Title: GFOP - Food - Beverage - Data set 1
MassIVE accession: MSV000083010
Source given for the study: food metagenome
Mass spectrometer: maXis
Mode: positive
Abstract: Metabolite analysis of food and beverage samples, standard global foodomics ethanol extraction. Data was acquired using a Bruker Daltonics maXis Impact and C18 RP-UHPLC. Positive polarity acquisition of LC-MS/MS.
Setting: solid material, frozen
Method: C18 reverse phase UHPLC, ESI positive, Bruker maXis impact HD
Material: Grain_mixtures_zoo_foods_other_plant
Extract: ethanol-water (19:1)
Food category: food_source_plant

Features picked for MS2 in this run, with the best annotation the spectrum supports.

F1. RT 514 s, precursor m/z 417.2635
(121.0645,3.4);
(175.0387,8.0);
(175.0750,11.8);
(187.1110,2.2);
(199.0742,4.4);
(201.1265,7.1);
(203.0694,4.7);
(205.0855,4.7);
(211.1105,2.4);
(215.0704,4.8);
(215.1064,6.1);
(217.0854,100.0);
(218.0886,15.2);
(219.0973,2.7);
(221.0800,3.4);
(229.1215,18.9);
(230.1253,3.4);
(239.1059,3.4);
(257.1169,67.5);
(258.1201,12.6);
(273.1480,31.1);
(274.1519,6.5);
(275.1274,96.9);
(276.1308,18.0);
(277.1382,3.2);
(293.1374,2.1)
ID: Likely formula C25H36O5 ([M+H]+, ion C25H37O5+).
Assigned peaks: m/z 175.0387 C10H7O3+; m/z 175.0750 C11H11O2+; m/z 199.0742 C13H11O2+; m/z 201.1265 C14H17O+; m/z 203.0694 C12H11O3+; m/z 205.0855 C12H13O3+; m/z 215.0704 C13H11O3+; m/z 215.1064 C14H15O2+; m/z 217.0854 C13H13O3+; m/z 229.1215 C15H17O2+; m/z 257.1169 C16H17O3+; m/z 273.1480 C17H21O3+; m/z 275.1274 C16H19O4+
Candidates for C25H36O5 [M+H]+, with the chance of each: Colupox a, CC(C)=CCC1(CC=C(C)C)C(=O)C(C(=O)C(C)C)=C2OC(C(C)(C)O)CC2=C1O 29%; other 71%

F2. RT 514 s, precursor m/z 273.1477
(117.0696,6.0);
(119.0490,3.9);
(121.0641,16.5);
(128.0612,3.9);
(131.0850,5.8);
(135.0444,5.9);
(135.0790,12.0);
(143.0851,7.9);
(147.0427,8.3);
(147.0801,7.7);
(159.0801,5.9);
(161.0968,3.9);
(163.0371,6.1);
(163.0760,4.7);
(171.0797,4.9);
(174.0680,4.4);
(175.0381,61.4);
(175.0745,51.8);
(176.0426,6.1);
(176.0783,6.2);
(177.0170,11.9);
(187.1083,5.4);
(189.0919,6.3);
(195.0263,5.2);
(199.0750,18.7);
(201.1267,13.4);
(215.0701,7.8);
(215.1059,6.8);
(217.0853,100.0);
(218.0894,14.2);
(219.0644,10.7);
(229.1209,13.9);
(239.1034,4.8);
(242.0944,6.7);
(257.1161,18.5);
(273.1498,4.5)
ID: Composition C17H21O3+; not identified further.
Assigned peaks: m/z 117.0696 C9H9+; m/z 121.0641 C8H9O+; m/z 131.0850 C10H11+; m/z 135.0444 C8H7O2+; m/z 135.0790 C9H11O+; m/z 143.0851 C11H11+; m/z 147.0427 C9H7O2+; m/z 147.0801 C10H11O+; m/z 159.0801 C11H11O+; m/z 163.0371 C9H7O3+; m/z 163.0760 C10H11O2+; m/z 171.0797 C12H11O+; m/z 175.0381 C10H7O3+; m/z 175.0745 C11H11O2+; m/z 199.0750 C13H11O2+; m/z 201.1267 C14H17O+; m/z 215.0701 C13H11O3+; m/z 215.1059 C14H15O2+; m/z 217.0853 C13H13O3+; m/z 229.1209 C15H17O2+; m/z 257.1161 C16H17O3+; m/z 273.1498 C17H21O3+ precursor

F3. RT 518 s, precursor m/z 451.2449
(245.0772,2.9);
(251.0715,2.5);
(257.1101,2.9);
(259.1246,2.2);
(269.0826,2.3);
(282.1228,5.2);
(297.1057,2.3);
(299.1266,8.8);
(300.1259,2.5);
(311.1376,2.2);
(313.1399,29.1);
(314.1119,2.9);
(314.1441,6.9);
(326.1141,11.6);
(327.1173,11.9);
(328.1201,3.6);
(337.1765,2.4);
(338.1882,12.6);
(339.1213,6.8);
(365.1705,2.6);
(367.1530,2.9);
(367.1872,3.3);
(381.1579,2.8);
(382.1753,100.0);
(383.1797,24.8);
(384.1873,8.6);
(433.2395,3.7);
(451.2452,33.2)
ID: Likely formula C26H36O5 ([M+Na]+, ion C26H36NaO5+).
Assigned peaks: m/z 299.1266 C18H19O4+; m/z 327.1173 C17H20NaO5+; m/z 339.1213 C18H20NaO5+; m/z 451.2452 C26H36NaO5+ precursor

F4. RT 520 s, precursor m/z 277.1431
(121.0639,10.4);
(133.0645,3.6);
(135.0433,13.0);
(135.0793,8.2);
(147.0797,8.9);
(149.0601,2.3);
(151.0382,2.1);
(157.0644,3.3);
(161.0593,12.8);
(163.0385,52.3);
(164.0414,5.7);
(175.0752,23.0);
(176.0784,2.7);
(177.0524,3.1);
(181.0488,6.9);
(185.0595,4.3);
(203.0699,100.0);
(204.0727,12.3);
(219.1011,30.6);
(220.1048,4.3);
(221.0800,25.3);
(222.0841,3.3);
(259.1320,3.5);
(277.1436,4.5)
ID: Composition C16H21O4+; not identified further.
Assigned peaks: m/z 121.0639 C8H9O+; m/z 135.0433 C8H7O2+; m/z 135.0793 C9H11O+; m/z 147.0797 C10H11O+; m/z 161.0593 C10H9O2+; m/z 163.0385 C9H7O3+; m/z 175.0752 C11H11O2+; m/z 181.0488 C9H9O4+; m/z 203.0699 C12H11O3+; m/z 219.1011 C13H15O3+; m/z 221.0800 C12H13O4+; m/z 277.1436 C16H21O4+ precursor

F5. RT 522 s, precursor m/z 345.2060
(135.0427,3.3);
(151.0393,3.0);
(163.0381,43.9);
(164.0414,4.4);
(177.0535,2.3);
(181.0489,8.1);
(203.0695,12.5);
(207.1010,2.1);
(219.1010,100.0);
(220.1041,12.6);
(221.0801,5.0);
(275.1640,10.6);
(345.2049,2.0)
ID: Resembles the [M+H-H2O]+ spectrum of Cannabigerolic acid (CCCCCc1cc(O)c(CC=C(C)CCC=C(C)C)c(O)c1C(=O)O, m/z 343.2268); the precursor differs by +O -CH2. (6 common, 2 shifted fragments) That gives C21H29O4+. The formula is firmer than the structure.
Assigned peaks: m/z 135.0427 C8H7O2+; m/z 151.0393 C8H7O3+; m/z 163.0381 C9H7O3+; m/z 177.0535 C10H9O3+; m/z 219.1010 C13H15O3+; m/z 221.0801 C12H13O4+; m/z 345.2049 C21H29O4+ precursor

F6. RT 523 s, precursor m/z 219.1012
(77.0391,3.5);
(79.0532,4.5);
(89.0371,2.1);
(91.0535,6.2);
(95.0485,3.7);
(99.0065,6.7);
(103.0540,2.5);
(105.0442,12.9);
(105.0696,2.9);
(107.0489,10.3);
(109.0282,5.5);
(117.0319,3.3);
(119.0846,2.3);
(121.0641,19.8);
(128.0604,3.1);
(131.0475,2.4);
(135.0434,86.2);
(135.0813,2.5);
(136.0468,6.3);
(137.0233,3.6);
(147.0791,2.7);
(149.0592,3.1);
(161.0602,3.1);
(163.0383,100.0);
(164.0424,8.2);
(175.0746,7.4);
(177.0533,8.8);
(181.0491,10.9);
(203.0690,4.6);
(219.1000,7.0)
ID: Composition C13H15O3+; not identified further. Possibly an in-source product of F4.
Assigned peaks: m/z 79.0532 C6H7+; m/z 91.0535 C7H7+; m/z 99.0065 C4H3O3+; m/z 107.0489 C7H7O+; m/z 109.0282 C6H5O2+; m/z 121.0641 C8H9O+; m/z 135.0434 C8H7O2+; m/z 163.0383 C9H7O3+; m/z 175.0746 C11H11O2+; m/z 177.0533 C10H9O3+; m/z 203.0690 C12H11O3+; m/z 219.1000 C13H15O3+ precursor

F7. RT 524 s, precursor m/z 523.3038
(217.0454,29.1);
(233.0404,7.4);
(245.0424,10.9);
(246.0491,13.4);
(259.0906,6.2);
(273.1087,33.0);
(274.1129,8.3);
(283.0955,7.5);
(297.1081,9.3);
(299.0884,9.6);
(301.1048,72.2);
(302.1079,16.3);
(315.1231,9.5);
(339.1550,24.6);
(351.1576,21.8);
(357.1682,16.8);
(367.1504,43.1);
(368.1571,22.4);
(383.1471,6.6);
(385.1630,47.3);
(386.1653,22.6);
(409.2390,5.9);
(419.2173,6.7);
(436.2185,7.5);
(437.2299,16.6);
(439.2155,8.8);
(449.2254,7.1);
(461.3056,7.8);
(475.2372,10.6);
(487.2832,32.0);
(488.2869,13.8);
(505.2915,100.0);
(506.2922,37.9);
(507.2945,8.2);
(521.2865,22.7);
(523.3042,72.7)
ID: Likely formula C30H44O6 ([M+Na]+, ion C30H44NaO6+).
Assigned peaks: m/z 217.0454 C10H10NaO4+; m/z 233.0404 C10H10NaO5+; m/z 259.0906 C13H16NaO4+; m/z 283.0955 C17H15O4+; m/z 297.1081 C16H18NaO4+; m/z 315.1231 C18H19O5+; m/z 351.1576 C20H24NaO4+; m/z 367.1504 C20H24NaO5+; m/z 383.1471 C20H24NaO6+; m/z 409.2390 C26H33O4+; m/z 449.2254 C26H34NaO5+; m/z 505.2915 C30H42NaO5+; m/z 523.3042 C30H44NaO6+ precursor

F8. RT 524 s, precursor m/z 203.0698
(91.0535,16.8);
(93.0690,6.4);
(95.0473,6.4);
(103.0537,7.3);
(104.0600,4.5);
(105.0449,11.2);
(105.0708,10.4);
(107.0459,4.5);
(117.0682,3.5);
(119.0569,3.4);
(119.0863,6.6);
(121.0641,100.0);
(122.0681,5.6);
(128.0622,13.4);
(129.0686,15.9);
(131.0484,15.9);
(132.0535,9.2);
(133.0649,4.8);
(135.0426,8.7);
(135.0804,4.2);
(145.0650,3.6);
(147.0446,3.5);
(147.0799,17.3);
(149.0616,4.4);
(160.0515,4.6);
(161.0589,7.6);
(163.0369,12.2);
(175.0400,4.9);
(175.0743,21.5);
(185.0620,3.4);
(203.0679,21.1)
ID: Composition C12H11O3+; not identified further. Possibly an in-source product of F4.
Assigned peaks: m/z 91.0535 C7H7+; m/z 95.0473 C6H7O+; m/z 103.0537 C8H7+; m/z 119.0863 C9H11+; m/z 121.0641 C8H9O+; m/z 129.0686 C10H9+; m/z 131.0484 C9H7O+; m/z 133.0649 C9H9O+; m/z 135.0426 C8H7O2+; m/z 147.0799 C10H11O+; m/z 161.0589 C10H9O2+; m/z 163.0369 C9H7O3+; m/z 175.0743 C11H11O2+; m/z 203.0679 C12H11O3+ precursor

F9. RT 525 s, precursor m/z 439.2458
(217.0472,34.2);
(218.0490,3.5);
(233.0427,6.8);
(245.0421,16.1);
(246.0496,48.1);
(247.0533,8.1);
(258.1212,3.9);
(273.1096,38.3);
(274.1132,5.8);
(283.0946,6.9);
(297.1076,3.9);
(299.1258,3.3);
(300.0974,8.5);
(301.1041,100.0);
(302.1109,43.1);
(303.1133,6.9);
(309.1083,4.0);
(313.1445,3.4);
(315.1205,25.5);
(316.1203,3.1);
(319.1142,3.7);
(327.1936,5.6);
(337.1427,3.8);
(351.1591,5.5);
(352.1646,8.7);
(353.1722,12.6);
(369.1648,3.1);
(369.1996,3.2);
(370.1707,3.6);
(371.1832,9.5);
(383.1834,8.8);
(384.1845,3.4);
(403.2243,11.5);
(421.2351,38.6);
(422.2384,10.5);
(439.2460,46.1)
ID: Likely formula C25H36O5 ([M+Na]+, ion C25H36NaO5+).
Assigned peaks: m/z 283.0946 C15H16NaO4+; m/z 309.1083 C17H18NaO4+; m/z 383.1834 C21H28NaO5+; m/z 421.2351 C25H34NaO4+; m/z 439.2460 C25H36NaO5+ precursor
Candidates for C25H36O5 [M+Na]+, with the chance of each: CC(C)=CCC1(O)C(=O)C(CC=C(C)C)(CC=C(C)C)C(=O)C(C(=O)C(C)C)=C1O 12%; Colupox a, CC(C)=CCC1(CC=C(C)C)C(=O)C(C(=O)C(C)C)=C2OC(C(C)(C)O)CC2=C1O 8%; other 80%

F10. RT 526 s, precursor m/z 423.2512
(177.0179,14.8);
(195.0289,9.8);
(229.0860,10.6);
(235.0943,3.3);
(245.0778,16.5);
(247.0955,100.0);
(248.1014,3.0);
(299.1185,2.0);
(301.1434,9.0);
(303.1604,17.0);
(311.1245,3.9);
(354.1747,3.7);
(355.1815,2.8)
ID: Unassigned.

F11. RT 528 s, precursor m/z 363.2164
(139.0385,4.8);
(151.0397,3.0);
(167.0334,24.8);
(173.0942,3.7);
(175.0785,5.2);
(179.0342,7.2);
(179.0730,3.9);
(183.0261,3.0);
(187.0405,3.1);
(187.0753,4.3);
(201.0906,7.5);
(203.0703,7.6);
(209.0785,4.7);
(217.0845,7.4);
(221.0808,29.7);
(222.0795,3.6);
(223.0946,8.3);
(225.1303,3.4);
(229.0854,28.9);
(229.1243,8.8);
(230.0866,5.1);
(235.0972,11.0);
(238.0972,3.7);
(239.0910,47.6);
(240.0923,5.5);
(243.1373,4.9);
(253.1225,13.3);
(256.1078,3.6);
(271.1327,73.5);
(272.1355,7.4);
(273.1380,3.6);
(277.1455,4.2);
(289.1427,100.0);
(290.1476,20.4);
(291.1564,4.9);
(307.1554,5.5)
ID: Likely formula C21H30O5 ([M+H]+, ion C21H31O5+).
Assigned peaks: m/z 139.0385 C7H7O3+; m/z 167.0334 C8H7O4+; m/z 179.0342 C9H7O4+; m/z 187.0753 C12H11O2+; m/z 201.0906 C13H13O2+; m/z 203.0703 C12H11O3+; m/z 209.0785 C11H13O4+; m/z 217.0845 C13H13O3+; m/z 221.0808 C12H13O4+; m/z 223.0946 C12H15O4+; m/z 235.0972 C13H15O4+; m/z 239.0910 C12H15O5+; m/z 243.1373 C16H19O2+; m/z 289.1427 C17H21O4+; m/z 291.1564 C17H23O4+

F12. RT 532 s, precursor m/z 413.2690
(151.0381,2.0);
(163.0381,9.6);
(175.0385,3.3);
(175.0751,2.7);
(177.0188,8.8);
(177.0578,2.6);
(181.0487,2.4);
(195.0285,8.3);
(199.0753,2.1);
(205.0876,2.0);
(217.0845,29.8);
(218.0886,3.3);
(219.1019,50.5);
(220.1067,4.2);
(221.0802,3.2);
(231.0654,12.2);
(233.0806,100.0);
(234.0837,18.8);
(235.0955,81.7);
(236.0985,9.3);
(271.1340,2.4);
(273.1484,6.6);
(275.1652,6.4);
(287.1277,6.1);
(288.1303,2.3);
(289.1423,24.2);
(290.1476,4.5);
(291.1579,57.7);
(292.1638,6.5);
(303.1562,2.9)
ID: Composition C26H37O4+; not identified further. This ion alone may not settle the call.
Assigned peaks: m/z 163.0381 C9H7O3+; m/z 177.0188 C9H5O4+; m/z 217.0845 C13H13O3+; m/z 219.1019 C13H15O3+; m/z 231.0654 C13H11O4+; m/z 233.0806 C13H13O4+; m/z 235.0955 C13H15O4+; m/z 273.1484 C17H21O3+; m/z 275.1652 C17H23O3+; m/z 287.1277 C17H19O4+; m/z 289.1423 C17H21O4+; m/z 291.1579 C17H23O4+
